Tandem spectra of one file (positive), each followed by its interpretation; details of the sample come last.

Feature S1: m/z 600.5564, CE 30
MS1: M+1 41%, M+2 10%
83.0491 | 189 (C5H7O+);
85.0646 | 101 (C5H9O+);
89.0597 | 70;
112.0758 | 56;
113.0595 | 999 (C6H9O2+);
133.0857 | 102;
173.0807 | 390 (C8H13O4+)
Annotation: Tentative composition C36H74NO5+. RT 1092 s.

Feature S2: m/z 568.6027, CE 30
88.1121 | 465;
283.2646 | 329;
284.2944 | 999 (C18H38NO+);
311.2953 | 728;
312.3248 | 519 (C20H42NO+);
404.7541 | 271;
452.9878 | 247;
490.1111 | 260
Annotation: Composition C37H78NO2+; not identified further. RT 1093 s.

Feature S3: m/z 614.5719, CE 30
71.9316 | 121;
88.1119 | 249;
89.0595 | 973;
118.9452 | 94;
133.0857 | 999;
177.1122 | 250;
313.2752 | 134 (C22H35N+•);
351.8279 | 118;
579.5366 | 221
Annotation: Composition C37H76NO5+; not identified further. RT 1095 s.

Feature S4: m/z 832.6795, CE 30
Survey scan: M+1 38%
184.0731 | 999 (C5H15NO4P+)
Annotation: Lipid: PC 39:0 (C47H94NO8P, [M+H]+). RT 1097 s.

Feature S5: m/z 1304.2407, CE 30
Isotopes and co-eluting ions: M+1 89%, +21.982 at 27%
238.2529 | 222 (C16H32N+);
239.2573 | 57;
250.2529 | 999 (C17H32N+);
251.2566 | 254;
268.2633 | 184 (C17H34NO+);
604.6042 | 65;
605.6068 | 70;
616.6052 | 185;
617.6064 | 178;
634.6127 | 124;
635.6194 | 81
Annotation: Composition C82H163N2O8+; not identified further. RT 1097 s.

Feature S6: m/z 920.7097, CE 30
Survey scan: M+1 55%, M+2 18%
184.0732 | 999 (C5H15NO4P+)
Annotation: Likely formula C54H98NO8P ([M+H]+, ion C54H99NO8P+). RT 1104 s.

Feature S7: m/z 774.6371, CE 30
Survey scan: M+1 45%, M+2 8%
85.1015 | 211 (C6H13+);
184.0733 | 999 (C5H15NO4P+);
490.8957 | 160;
633.6154 | 711 (C42H81O3+)
Annotation: Composition C44H89NO7P+; not identified further. Likely class: Glycerophospholipids. RT 1105 s.

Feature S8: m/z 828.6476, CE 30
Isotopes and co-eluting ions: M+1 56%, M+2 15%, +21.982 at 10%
95.0857 | 108 (C7H11+);
97.1011 | 54 (C7H13+);
109.1013 | 87 (C8H13+);
123.1163 | 54 (C9H15+);
184.0732 | 750 (C5H15NO4P+);
306.2798 | 50;
687.6280 | 999 (C45H83O4+);
688.6350 | 91 (C41H87NO4P+)
Annotation: Composition C47H91NO8P+; not identified further. RT 1106 s.

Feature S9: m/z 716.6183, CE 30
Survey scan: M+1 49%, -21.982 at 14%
81.0699 | 133 (C6H9+);
89.0597 | 270;
91.0540 | 137 (C7H7+);
95.0858 | 172 (C7H11+);
97.1010 | 140 (C7H13+);
119.0857 | 127 (C9H11+);
123.1175 | 127 (C9H15+);
131.0863 | 207 (C10H11+);
133.0863 | 211;
133.1019 | 162 (C10H13+);
135.1170 | 154 (C10H15+);
145.1025 | 120;
187.1487 | 112 (C14H19+);
201.1636 | 238 (C15H21+);
267.2120 | 192;
359.2604 | 262 (C26H33N+•);
397.3680 | 999 (C25H49O3+);
607.1567 | 98
Annotation: Composition C45H82NO5+; not identified further. RT 1112 s.

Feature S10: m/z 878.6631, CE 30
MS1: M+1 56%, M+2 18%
93.0698 | 90 (C7H9+);
95.0856 | 151 (C7H11+);
97.1009 | 76 (C7H13+);
105.0700 | 99 (C8H9+);
107.0857 | 51 (C8H11+);
109.1014 | 95 (C8H13+);
117.0701 | 86 (C9H9+);
119.0860 | 75 (C9H11+);
121.1010 | 88 (C9H13+);
129.0698 | 54 (C10H9+);
131.0854 | 130 (C10H11+);
133.1011 | 63 (C10H13+);
135.1167 | 56 (C10H15+);
145.1019 | 62 (C11H13+);
173.1313 | 53 (C13H17+);
184.0736 | 80 (C5H15NO4P+);
453.4312 | 621 (C32H55N+•);
549.4765 | 93;
737.6448 | 999 (C49H85O4+);
738.6491 | 143
Annotation: Composition C51H93NO8P+; not identified further. RT 1114 s.

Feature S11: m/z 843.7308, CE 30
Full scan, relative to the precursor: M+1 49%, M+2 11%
184.0732 | 999 (C5H15NO4P+)
Annotation: Lipid: SM 44:1;O2 (C49H99N2O6P, [M+H]+). RT 1120 s.

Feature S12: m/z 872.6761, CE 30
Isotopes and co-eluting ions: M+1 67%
93.0697 | 486 (C7H9+);
95.0851 | 660 (C7H11+);
105.0694 | 519 (C8H9+);
107.0851 | 450 (C8H11+);
109.1012 | 296 (C8H13+);
117.0695 | 458 (C9H9+);
119.0850 | 623 (C9H11+);
121.1013 | 583 (C9H13+);
129.0552 | 267 (C6H9O3+);
131.0855 | 999 (C10H11+);
133.1012 | 438 (C10H13+);
135.1168 | 364 (C10H15+);
145.1010 | 490 (C11H13+);
159.1167 | 569 (C12H15+);
173.1323 | 273 (C13H17+);
177.1638 | 308 (C13H21+);
184.0732 | 599;
201.1637 | 656 (C15H21+);
269.2120 | 306;
359.2583 | 679 (C23H35O3+);
553.4248 | 339 (C36H57O4+);
643.4708 | 469 (C43H63O4+)
Annotation: triacylglycerol; TG 53:11; C56H86O6; [M+NH4]+. RT 1124 s.

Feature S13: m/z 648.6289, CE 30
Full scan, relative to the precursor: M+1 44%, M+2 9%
238.2527 | 258 (C16H32N+);
239.2561 | 136;
250.2528 | 999 (C17H32N+);
251.2561 | 551;
268.2634 | 145 (C17H34NO+);
269.2667 | 84;
619.6202 | 51;
631.6211 | 117
Annotation: Likely formula C42H81NO3 ([M+H]+, ion C42H82NO3+). RT 1125 s.

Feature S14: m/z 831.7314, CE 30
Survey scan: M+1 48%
184.0732 | 999 (C5H15NO4P+)
Annotation: SM 43:0;O2, C48H99N2O6P, [M+H]+; sphingomyelin by its class-specific fragments. RT 1126 s.

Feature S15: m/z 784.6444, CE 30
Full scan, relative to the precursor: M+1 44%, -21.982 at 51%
93.0699 | 132 (C7H9+);
95.0854 | 270 (C7H11+);
107.0861 | 126 (C8H11+);
117.0698 | 190 (C9H9+);
118.1221 | 125;
119.0854 | 174 (C9H11+);
121.1018 | 182 (C9H13+);
123.1170 | 257 (C9H15+);
131.0858 | 304 (C10H11+);
133.1015 | 153 (C10H13+);
135.1169 | 159 (C10H15+);
145.1015 | 187 (C11H13+);
147.1175 | 149 (C11H15+);
184.0735 | 197 (C9H12O4+•);
185.1338 | 126;
201.1638 | 298 (C15H21+);
215.1636 | 125 (C12H23O3+);
267.2098 | 130 (C20H27+);
325.2739 | 137 (C20H37O3+);
465.3947 | 999 (C32H51NO+•);
499.3760 | 127 (C32H51O4+);
555.4465 | 140
Annotation: Composition C49H86NO6+; not identified further. Likely class: Glycerolipids. RT 1126 s.

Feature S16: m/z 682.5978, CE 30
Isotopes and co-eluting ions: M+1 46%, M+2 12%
81.0698 | 222 (C6H9+);
83.0855 | 193 (C6H11+);
85.0647 | 268 (C5H9O+);
95.0854 | 336 (C7H11+);
97.1010 | 145 (C7H13+);
109.1010 | 261 (C8H13+);
121.1009 | 134 (C9H13+);
123.1166 | 147 (C9H15+);
135.1167 | 128 (C10H15+);
137.1324 | 85 (C10H17+);
149.1324 | 93 (C11H17+);
239.2364 | 85 (C16H31O+);
285.2212 | 150 (C20H29O+);
286.2247 | 90;
303.2314 | 213 (C20H31O2+);
304.2351 | 151;
369.2997 | 165 (C22H41O4+);
381.2997 | 123 (C23H41O4+);
383.3151 | 103 (C23H43O4+);
397.3312 | 922 (C24H45O4+);
409.3312 | 999 (C25H45O4+);
563.5032 | 762 (C36H67O4+)
Annotation: Tentative composition C41H80NO6+. RT 1131 s.

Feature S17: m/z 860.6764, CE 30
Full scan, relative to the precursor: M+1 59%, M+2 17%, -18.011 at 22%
91.0538 | 541 (C7H7+);
93.0693 | 440 (C7H9+);
95.0853 | 726 (C7H11+);
105.0700 | 422 (C8H9+);
107.0854 | 276 (C8H11+);
109.1011 | 539 (C8H13+);
117.0695 | 544 (C9H9+);
119.0852 | 659 (C9H11+);
121.1015 | 428 (C9H13+);
131.0854 | 745 (C10H11+);
133.1013 | 360 (C10H13+);
145.1018 | 372 (C11H13+);
147.1170 | 350 (C11H15+);
157.1018 | 303 (C12H13+);
159.1171 | 379 (C12H15+);
161.1324 | 376 (C12H17+);
173.1328 | 288 (C13H17+);
184.0738 | 281;
185.1332 | 318;
201.1638 | 857 (C15H21+);
257.2107 | 880 (C15H29O3+);
541.4238 | 999 (C35H57O4+)
Annotation: Likely formula C55H86O6 ([M+NH4]+, ion C55H90NO6+). RT 1132 s.

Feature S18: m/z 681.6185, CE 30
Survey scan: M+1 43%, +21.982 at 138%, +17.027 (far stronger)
81.0697 | 338 (C6H9+);
83.0852 | 252 (C6H11+);
95.0853 | 594 (C7H11+);
97.1011 | 227 (C7H13+);
107.0856 | 145 (C8H11+);
109.1009 | 446 (C8H13+);
111.1167 | 137 (C8H15+);
119.0851 | 177 (C9H11+);
121.1010 | 221 (C9H13+);
123.1166 | 239 (C9H15+);
133.1004 | 181 (C10H13+);
135.1164 | 191 (C10H15+);
147.1168 | 139 (C11H15+);
161.1317 | 164 (C12H17+);
175.1480 | 200 (C13H19+);
187.1485 | 139 (C14H19+);
201.1637 | 180 (C15H21+);
267.2104 | 328 (C20H27+);
285.2212 | 730 (C20H29O+);
303.2318 | 999 (C20H31O2+);
409.3325 | 135;
681.6191 | 771 (precursor)
Annotation: Ion C46H81O3+; neutral C46H80O3, RDBE 7; structure open. RT 1133 s.

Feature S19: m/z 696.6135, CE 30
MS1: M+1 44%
81.0697 | 140 (C6H9+);
83.0855 | 129 (C6H11+);
85.0649 | 58 (C5H9O+);
95.0854 | 632 (C7H11+);
97.1011 | 134 (C7H13+);
99.0802 | 114 (C6H11O+);
109.1012 | 141 (C8H13+);
111.1166 | 87 (C8H15+);
121.1010 | 67 (C9H13+);
123.1167 | 95 (C9H15+);
135.1169 | 70 (C10H15+);
137.1327 | 64 (C10H17+);
265.2526 | 70 (C18H33O+);
397.3313 | 508 (C24H45O4+);
409.3309 | 117 (C25H45O4+);
411.3465 | 605 (C25H47O4+);
423.3471 | 115 (C26H47O4+);
437.3624 | 999 (C27H49O4+);
451.3804 | 103;
549.4875 | 652 (C35H65O4+);
563.5040 | 337 (C36H67O4+);
577.5184 | 123 (C37H69O4+)
Annotation: Lipid: TG 39:1 (C42H78O6, [M+NH4]+). Sum composition; the individual chains are not resolved. RT 1136 s.

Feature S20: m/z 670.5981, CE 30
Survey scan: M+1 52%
80.9621 | 246;
85.0651 | 314 (C5H9O+);
88.1119 | 471;
95.0854 | 285 (C7H11+);
117.9421 | 275;
127.1358 | 272;
272.0473 | 224;
383.3161 | 918;
397.3303 | 622 (C24H45O4+);
411.3462 | 999 (C25H47O4+);
516.9726 | 249;
540.8180 | 260;
551.5065 | 556 (C38H65NO+•)
Annotation: Composition C40H80NO6+; not identified further. RT 1137 s.

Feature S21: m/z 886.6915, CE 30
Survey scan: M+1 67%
93.0697 | 470 (C7H9+);
95.0853 | 439 (C7H11+);
105.0697 | 483 (C8H9+);
107.0852 | 351 (C8H11+);
109.1012 | 350 (C8H13+);
117.0698 | 536 (C9H9+);
119.0853 | 549 (C9H11+);
121.1010 | 591 (C9H13+);
129.0694 | 255 (C10H9+);
131.0854 | 785 (C10H11+);
133.1008 | 374 (C10H13+);
135.1168 | 381 (C10H15+);
143.0856 | 224 (C11H11+);
145.1011 | 548 (C11H13+);
147.1168 | 241 (C11H15+);
159.1167 | 413 (C12H15+);
173.1324 | 300 (C13H17+);
185.1327 | 209 (C14H17+);
201.1637 | 807 (C15H21+);
267.2108 | 224 (C20H27+);
283.2264 | 970 (C17H31O3+);
567.4414 | 999 (C37H59O4+)
Annotation: triacylglycerol; TG 54:11; C57H88O6; [M+NH4]+. RT 1137 s.

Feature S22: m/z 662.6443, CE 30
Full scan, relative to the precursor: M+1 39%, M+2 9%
238.2527 | 240 (C16H32N+);
250.2528 | 999 (C17H32N+);
268.2634 | 163 (C17H34NO+);
644.6340 | 96 (C43H82NO2+ (H2O lost))
Annotation: Composition C43H84NO3+; not identified further. RT 1139 s.

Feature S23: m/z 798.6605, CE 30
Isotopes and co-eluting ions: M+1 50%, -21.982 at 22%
91.0540 | 183 (C7H7+);
93.0693 | 133 (C7H9+);
95.0854 | 289 (C7H11+);
97.1012 | 161 (C7H13+);
109.1014 | 184 (C8H13+);
117.0698 | 142 (C9H9+);
119.0860 | 148 (C9H11+);
121.1015 | 203 (C9H13+);
123.1161 | 575 (C9H15+);
131.0858 | 325 (C10H11+);
135.1170 | 270 (C10H15+);
145.1018 | 215 (C11H13+);
159.1165 | 163 (C12H15+);
184.0742 | 124;
201.1641 | 309 (C15H21+);
215.1646 | 216 (C12H23O3+);
265.2545 | 130;
267.2112 | 128 (C20H27+);
339.2918 | 204 (C24H37N+•);
479.4089 | 999 (C30H55O4+);
499.3776 | 230 (C32H51O4+);
623.5045 | 204
Annotation: Composition C50H88NO6+; not identified further. Likely class: Glycerolipids. RT 1140 s.

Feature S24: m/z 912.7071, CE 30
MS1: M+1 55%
105.0699 | 618 (C8H9+);
107.0852 | 607 (C8H11+);
109.1014 | 602 (C8H13+);
117.0699 | 565 (C9H9+);
119.0856 | 919 (C9H11+);
121.1011 | 789 (C9H13+);
129.0700 | 293 (C10H9+);
131.0857 | 734 (C10H11+);
133.1013 | 507 (C10H13+);
135.1170 | 549 (C10H15+);
145.1015 | 453 (C11H13+);
147.1176 | 337;
159.1175 | 272 (C12H15+);
161.1327 | 382 (C12H17+);
173.1332 | 467;
184.0738 | 335;
187.1480 | 298 (C14H19+);
201.1643 | 691 (C15H21+);
285.2193 | 278;
309.2436 | 457 (C22H31N+•);
575.5048 | 251 (C40H65NO+•);
593.4543 | 999 (C39H61O4+)
Annotation: The ion is best explained as C59H94NO6+. RT 1145 s.

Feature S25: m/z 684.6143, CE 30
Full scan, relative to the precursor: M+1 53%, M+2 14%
81.0700 | 122 (C6H9+);
95.0853 | 209 (C7H11+);
97.1011 | 102 (C7H13+);
109.1013 | 167 (C8H13+);
111.1173 | 96 (C8H15+);
123.1168 | 265 (C9H15+);
127.1118 | 97 (C8H15O+);
134.0162 | 76;
147.1164 | 74 (C11H15+);
288.2626 | 70;
373.2618 | 84;
425.3621 | 999 (C26H49O4+);
439.3784 | 487 (C27H51O4+);
440.3816 | 103;
509.4571 | 381 (C32H61O4+);
523.4741 | 268
Annotation: triacylglycerol; TG 38:0; C41H78O6; [M+NH4]+. RT 1146 s.

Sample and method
Organism or sample type: Caenorhabditis elegans
Instrument: Thermo Orbitrap ID-X Tribrid
Time: day 1 adult
Genotype: wild type
Material: whole worms (day 1 adults)
Method: positive mode lipidomics, C18
Medium: NGM plates with OP50, 51 mM NaCl
Run details: sample source: C.Elegans tissue
Title: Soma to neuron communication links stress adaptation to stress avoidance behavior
